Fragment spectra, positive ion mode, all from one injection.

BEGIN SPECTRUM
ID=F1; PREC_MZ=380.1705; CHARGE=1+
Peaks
#1 93.070;54 C7H9+
#2 95.086;63 C7H11+
#3 97.065;65 C6H9O+
#4 123.081;50 C8H11O+
#5 138.019;65 C6H4NO3+
#6 154.050;98 C7H8NO3+
#7 232.097;100 C13H14NO3+
#8 240.123;65 C12H18NO4+
#9 242.102;56 C11H16NO5+
#10 364.175;88
END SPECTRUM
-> Composition C19H26NO7+; not identified further. Elutes at 574 s.

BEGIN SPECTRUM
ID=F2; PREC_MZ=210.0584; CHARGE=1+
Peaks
#1 73.011;31 C3H5S+
#2 91.022;19 C3H7OS+
#3 120.045;29 C7H6NO+
#4 121.029;3 C7H5O2+
#5 152.115;2
#6 178.032;1 C9H8NOS+
#7 192.146;2
#8 210.059;100 C10H12NO2S+ precursor
END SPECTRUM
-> Neutral formula C10H11NO2S ([M+H]+); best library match Aerugine, SMILES OCC1CSC(c2ccccc2O)=N1. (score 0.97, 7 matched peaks). Elutes at 590 s.

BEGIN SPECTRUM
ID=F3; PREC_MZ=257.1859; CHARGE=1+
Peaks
#1 81.071;26 C6H9+
#2 95.086;90 C7H11+
#3 97.102;17 C7H13+
#4 109.102;35 C8H13+
#5 151.148;49 C11H19+
#6 169.159;22 C11H21O+
#7 194.154;17 C12H20NO+
#8 196.170;11 C12H22NO+
#9 212.165;100 C12H22NO2+
#10 257.186;97 C13H25N2O3+ precursor
END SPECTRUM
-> Ion C13H25N2O3+, likely [M+H]+ of C13H24N2O3; structure open. Likely class: Carboxylic acids and derivatives. Elutes at 593 s.

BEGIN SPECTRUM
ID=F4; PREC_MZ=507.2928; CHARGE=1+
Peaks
#1 151.073;12 C7H12NaO2+
#2 223.130;9 C11H20NaO3+
#3 249.110;23 C12H18NaO4+
#4 307.151;85 C15H24NaO5+
#5 379.209;4 C19H32NaO6+
#6 489.282;6 C26H42NaO7+
#7 507.293;100 C26H44NaO8+ precursor
END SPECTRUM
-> Ion C26H44NaO8+, likely [M+Na]+ of C26H44O8; structure open. Elutes at 605 s.

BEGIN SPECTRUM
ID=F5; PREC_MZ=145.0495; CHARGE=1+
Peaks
#1 71.050;6 C4H7O+
#2 85.029;100 C4H5O2+
#3 95.013;6 C5H3O2+
#4 99.044;22 C5H7O2+
#5 115.054;4
#6 117.070;11
#7 121.966;50
#8 122.019;6
#9 145.049;5 C6H9O4+ precursor
END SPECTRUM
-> Composition C6H9O4+; not identified further. Elutes at 608 s.

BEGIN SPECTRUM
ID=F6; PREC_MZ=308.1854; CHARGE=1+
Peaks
#1 86.097;21 C5H12N+
#2 91.055;13 C7H7+
#3 93.070;10 C7H9+
#4 105.070;57 C8H9+
#5 107.086;11 C8H11+
#6 121.101;8 C9H13+
#7 131.086;62 C10H11+
#8 133.101;10 C10H13+
#9 149.096;94 C10H13O+
#10 177.091;100 C11H13O2+
END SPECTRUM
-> C-7-methyl substituted CFA-Ile, C17H25NO4, [M+H]+, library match (level 2). SMILES CCC(C)C(NC(=O)C1=CC(C)CC2C(=O)CCC12)C(=O)O Isomers are not excluded. Elutes at 613 s.

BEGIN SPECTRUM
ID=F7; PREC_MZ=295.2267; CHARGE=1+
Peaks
#1 81.070;32 C6H9+
#2 95.086;62 C7H11+
#3 105.070;96 C8H9+
#4 107.086;31 C8H11+
#5 109.102;54 C8H13+
#6 113.060;28 C6H9O2+
#7 133.065;75 C9H9O+
#8 137.096;30 C9H13O+
#9 145.086;87 C7H13O3+
#10 195.138;100 C12H19O2+
END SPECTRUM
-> Composition C18H31O3+; not identified further. Elutes at 615 s.

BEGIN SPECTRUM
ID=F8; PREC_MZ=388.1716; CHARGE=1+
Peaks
#1 105.070;100 C8H9+
#2 106.074;57
#3 119.049;5 C8H7O+
#4 248.089;28
#5 292.079;7 C9H14N3O8+
#6 310.090;42
#7 326.173;54 C15H24N3O5+
#8 342.168;7 C15H24N3O6+
#9 370.163;13 C16H24N3O7+
#10 388.173;59 C16H26N3O8+ precursor
END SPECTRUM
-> Formula C16H25N3O8 ([M+H]+), rings plus double bonds: 6. No structure assigned. Elutes at 629 s.

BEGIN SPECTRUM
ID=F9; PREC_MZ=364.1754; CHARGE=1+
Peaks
#1 95.086;34 C7H11+
#2 112.040;29 C5H6NO2+
#3 138.055;73 C7H8NO2+
#4 156.066;33 C7H10NO3+
#5 164.071;24 C9H10NO2+
#6 200.092;43 C9H14NO4+
#7 220.133;89 C13H18NO2+
#8 243.138;39 C16H19O2+
#9 282.097;77 C13H16NO6+
#10 364.175;100 C19H26NO6+ precursor
END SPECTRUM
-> Composition C19H26NO6+; not identified further. Elutes at 634 s.

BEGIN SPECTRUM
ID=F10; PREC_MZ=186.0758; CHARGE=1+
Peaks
#1 84.045;18 C4H6NO+
#2 85.029;35 C4H5O2+
#3 96.045;18 C5H6NO+
#4 114.055;47 C5H8NO2+
#5 126.055;55 C6H8NO2+
#6 138.055;100 C7H8NO2+
#7 144.066;41 C6H10NO3+
#8 158.096;30
#9 168.066;18 C8H10NO3+
#10 186.077;37 C8H12NO4+ precursor
END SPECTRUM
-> Composition C8H12NO4+; not identified further. Elutes at 635 s.

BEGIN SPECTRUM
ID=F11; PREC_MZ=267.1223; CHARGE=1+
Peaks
#1 81.034;8 C5H5O+
#2 83.050;18 C5H7O+
#3 85.029;20 C4H5O2+
#4 91.039;11 C3H7O3+
#5 93.070;52 C7H9+
#6 105.070;11 C8H9+
#7 111.044;13 C6H7O2+
#8 121.065;100 C8H9O+
#9 129.055;12 C6H9O3+
#10 147.065;11 C6H11O4+
END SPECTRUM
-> Composition C14H19O5+; not identified further. Elutes at 640 s.

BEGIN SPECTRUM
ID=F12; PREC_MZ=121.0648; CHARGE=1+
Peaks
#1 91.055;38 C7H7+
#2 93.070;100 C7H9+
#3 95.050;17 C6H7O+
#4 121.065;14 C8H9O+ precursor
END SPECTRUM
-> Composition C8H9O+; not identified further. Elutes at 640 s.

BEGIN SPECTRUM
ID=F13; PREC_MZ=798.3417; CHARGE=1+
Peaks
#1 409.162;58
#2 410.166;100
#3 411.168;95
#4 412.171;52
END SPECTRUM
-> Unknown. Elutes at 643 s.

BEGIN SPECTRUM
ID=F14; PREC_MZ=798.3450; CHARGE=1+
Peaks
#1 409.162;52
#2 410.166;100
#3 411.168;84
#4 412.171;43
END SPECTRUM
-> Unassigned. Elutes at 644 s.

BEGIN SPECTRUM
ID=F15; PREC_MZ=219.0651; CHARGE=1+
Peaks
#1 103.055;2 C8H7+
#2 107.049;2 C7H7O+
#3 119.049;2 C8H7O+
#4 121.029;3 C7H5O2+
#5 135.080;3 C9H11O+
#6 163.075;5 C10H11O2+
#7 167.034;13 C8H7O4+
#8 176.047;2
#9 191.070;25 C11H11O3+
#10 219.065;100 C12H11O4+ precursor
END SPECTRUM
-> Composition C12H11O4+; not identified further. Elutes at 653 s.

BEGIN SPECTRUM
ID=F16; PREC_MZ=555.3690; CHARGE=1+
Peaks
#1 81.070;26 C6H9+
#2 93.070;32 C7H9+
#3 95.086;34 C7H11+
#4 107.086;75 C8H11+
#5 109.065;24 C7H9O+
#6 109.101;34 C8H13+
#7 119.086;37 C9H11+
#8 121.101;26 C9H13+
#9 133.101;25 C10H13+
#10 135.081;100 C9H11O+
END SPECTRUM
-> Level 3: related to the [M+H-2H2O]+ ion of Cucurbitacin IIb, CC(C)(O)CCC(=O)C(C)(O)C1C(O)CC2(C)C3CC=C4C(CC(O)C(O)C4(C)C)C3(C)C(=O)CC12C, with +C4H6O (+70.0419 Da). That gives C34H51O6+. The link is tentative. Elutes at 669 s.

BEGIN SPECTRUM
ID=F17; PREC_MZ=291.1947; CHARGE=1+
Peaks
#1 81.070;89 C6H9+
#2 83.086;44 C6H11+
#3 91.055;43 C7H7+
#4 93.070;55 C7H9+
#5 95.086;100 C7H11+
#6 107.086;51 C8H11+
#7 109.102;67 C8H13+
#8 121.101;43 C9H13+
#9 247.087;65
#10 275.200;56
END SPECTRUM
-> Composition C18H27O3+; not identified further. Elutes at 674 s.

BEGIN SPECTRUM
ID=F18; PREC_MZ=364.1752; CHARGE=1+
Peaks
#1 95.086;45 C7H11+
#2 138.055;30 C7H8NO2+
#3 147.080;45 C10H11O+
#4 170.045;51 C7H8NO4+
#5 200.092;66 C9H14NO4+
#6 220.133;54 C13H18NO2+
#7 243.138;38 C16H19O2+
#8 248.128;38 C14H18NO3+
#9 282.097;28 C13H16NO6+
#10 364.175;100 C19H26NO6+ precursor
END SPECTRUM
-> Composition C19H26NO6+; not identified further. Elutes at 682 s.

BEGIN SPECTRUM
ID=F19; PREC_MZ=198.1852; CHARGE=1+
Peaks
#1 71.086;10 C5H11+
#2 83.086;15 C6H11+
#3 86.061;61 C4H8NO+
#4 93.070;6 C7H9+
#5 96.081;5 C6H10N+
#6 97.102;9 C7H13+
#7 110.097;11 C7H12N+
#8 111.081;7 C7H11O+
#9 114.092;9 C6H12NO+
#10 198.185;100 C12H24NO+ precursor
END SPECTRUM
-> Ion C12H24NO+, likely [M+H]+ of C12H23NO; structure open. Elutes at 695 s.

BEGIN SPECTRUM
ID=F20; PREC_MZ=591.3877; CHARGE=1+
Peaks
#1 151.073;8 C7H12NaO2+
#2 223.130;5 C11H20NaO3+
#3 233.114;8
#4 291.157;30 C15H24NaO4+
#5 333.204;11 C18H30NaO4+
#6 345.204;9 C19H30NaO4+
#7 391.246;21 C21H36NaO5+
#8 445.292;7
#9 491.298;21 C26H44NaO7+
#10 591.388;100 C32H56NaO8+ precursor
END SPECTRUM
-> Ion C32H56NaO8+, likely [M+Na]+ of C32H56O8; structure open. Elutes at 698 s.

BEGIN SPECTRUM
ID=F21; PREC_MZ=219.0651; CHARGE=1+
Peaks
#1 91.055;6 C7H7+
#2 93.070;6
#3 105.070;7 C8H9+
#4 107.086;6
#5 121.101;7
#6 159.117;6
#7 167.034;14 C8H7O4+
#8 191.070;28 C11H11O3+
#9 201.164;7
#10 219.065;100 C12H11O4+ precursor
END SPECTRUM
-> Composition C12H11O4+; not identified further. Elutes at 700 s.

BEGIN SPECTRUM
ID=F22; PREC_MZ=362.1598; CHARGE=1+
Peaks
#1 135.081;27 C9H11O+
#2 138.055;10 C7H8NO2+
#3 152.034;16 C7H6NO3+
#4 170.045;100 C7H8NO4+
#5 204.066;12 C11H10NO3+
#6 222.076;28 C11H12NO4+
#7 230.118;18 C14H16NO2+
#8 248.128;73 C14H18NO3+
#9 250.071;12 C12H12NO5+
#10 328.154;13
END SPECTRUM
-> Composition C19H24NO6+; not identified further. Elutes at 706 s.

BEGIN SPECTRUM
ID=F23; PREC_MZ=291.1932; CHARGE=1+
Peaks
#1 79.055;52 C6H7+
#2 81.071;82 C6H9+
#3 93.070;67 C7H9+
#4 95.050;100 C6H7O+
#5 95.086;92 C7H11+
#6 109.102;50 C8H13+
#7 121.101;53 C9H13+
#8 151.112;79 C10H15O+
#9 247.206;54
#10 275.201;87
END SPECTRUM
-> Composition C16H28NaO3+; not identified further. Another ion of the same compound would help confirm this. Elutes at 716 s.

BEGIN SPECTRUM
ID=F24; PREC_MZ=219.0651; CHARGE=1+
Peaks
#1 91.055;10 C7H7+
#2 93.070;9
#3 105.070;10 C8H9+
#4 107.086;10
#5 119.049;54 C8H7O+
#6 121.101;11
#7 131.086;12 C10H11+
#8 167.034;13 C8H7O4+
#9 191.070;22 C11H11O3+
#10 219.065;100 C12H11O4+ precursor
END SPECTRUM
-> Composition C12H11O4+; not identified further. Elutes at 724 s.

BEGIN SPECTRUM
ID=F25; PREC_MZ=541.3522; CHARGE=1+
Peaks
#1 83.050;74 C5H7O+
#2 93.070;90 C7H9+
#3 95.086;56 C7H11+
#4 107.086;57 C8H11+
#5 119.086;49 C9H11+
#6 121.065;53 C8H9O+
#7 121.101;45 C9H13+
#8 123.081;100 C8H11O+
#9 127.039;66 C6H7O3+
#10 141.091;58 C8H13O2+
END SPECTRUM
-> Ion C33H49O6+, likely [M+H]+ of C33H48O6; structure open. Elutes at 725 s.
Candidates for C33H48O6 [M+H]+, with the chance of each: Leptomycin, CCC(C=CC1OC(=O)C=CC1C)=CC(C)CC=CC(C)=CC(C)C(=O)C(C)C(O)C(C)CC(C)=CC(=O)O, p=19%; something else, p=81%

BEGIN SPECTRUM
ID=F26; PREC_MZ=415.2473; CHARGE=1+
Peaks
#1 93.070;43 C7H9+
#2 95.050;64 C6H7O+
#3 95.086;38 C7H11+
#4 105.070;56 C8H9+
#5 107.086;50 C8H11+
#6 109.065;57 C7H9O+
#7 109.101;36 C8H13+
#8 119.086;100 C9H11+
#9 133.101;49 C10H13+
#10 161.096;92 C11H13O+
END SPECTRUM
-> Composition C25H35O5+; not identified further. Elutes at 727 s.

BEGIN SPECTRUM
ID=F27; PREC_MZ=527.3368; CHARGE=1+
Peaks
#1 83.050;73 C5H7O+
#2 93.070;69 C7H9+
#3 95.086;81 C7H11+
#4 105.070;59 C8H9+
#5 107.086;100 C8H11+
#6 119.086;61 C9H11+
#7 121.101;62 C9H13+
#8 123.081;81 C8H11O+
#9 133.101;76 C10H13+
#10 161.096;83 C11H13O+
END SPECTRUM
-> Ion formula probably C32H47O6+. Elutes at 734 s.

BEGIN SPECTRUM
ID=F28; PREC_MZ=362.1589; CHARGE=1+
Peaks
#1 138.055;9 C7H8NO2+
#2 152.034;16 C7H6NO3+
#3 170.045;100 C7H8NO4+
#4 180.066;11 C9H10NO3+
#5 204.065;12 C11H10NO3+
#6 222.076;28 C11H12NO4+
#7 230.118;19 C14H16NO2+
#8 248.128;75 C14H18NO3+
#9 250.071;12 C12H12NO5+
#10 328.154;13
END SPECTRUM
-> Composition C19H24NO6+; not identified further. Elutes at 738 s.

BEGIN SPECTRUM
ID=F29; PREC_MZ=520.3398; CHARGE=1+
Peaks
#1 86.097;36 C5H12N+
#2 104.107;69 C5H14NO+
#3 105.111;19
#4 119.049;45 C8H7O+
#5 125.000;20 C2H6O4P+
#6 136.052;44
#7 184.073;100 C5H15NO4P+
#8 185.077;27
#9 437.291;31
#10 477.264;17
END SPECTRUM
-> Level 3: LPC 18:2 | C26H50NO7P | [M+H]+. Double-bond position and branching are not determined. Elutes at 741 s.

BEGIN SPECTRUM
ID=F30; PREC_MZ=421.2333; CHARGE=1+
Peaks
#1 141.088;1 C6H14NaO2+
#2 146.982;18 C2H5NaO4P+
#3 177.088;1
#4 203.044;3 C6H13NaO4P+
#5 221.055;6 C6H15NaO5P+
#6 321.144;18 C12H27NaO6P+
#7 329.172;1
#8 421.231;100 C18H39NaO7P+ precursor
END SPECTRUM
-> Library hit: Tri(butoxyethyl)phosphate; C18H39O7P; [M+Na]+; CCCCOCCOP(=O)(OCCOCCCC)OCCOCCCC. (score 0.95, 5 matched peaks). Elutes at 741 s.

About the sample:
Organisms in the study include: Fungi, Bacteria, Eukaryota
Preparation in this study: Sediment extracts analysed by UHPLC coupled to Q Exactive Orbitrap mass spectrometer.
Material: ocean sediment
Method: UHPLC Q Exactive Orbitrap
Data set: Ocean Sediments
Tags: Ocean sediments, marine metabolites
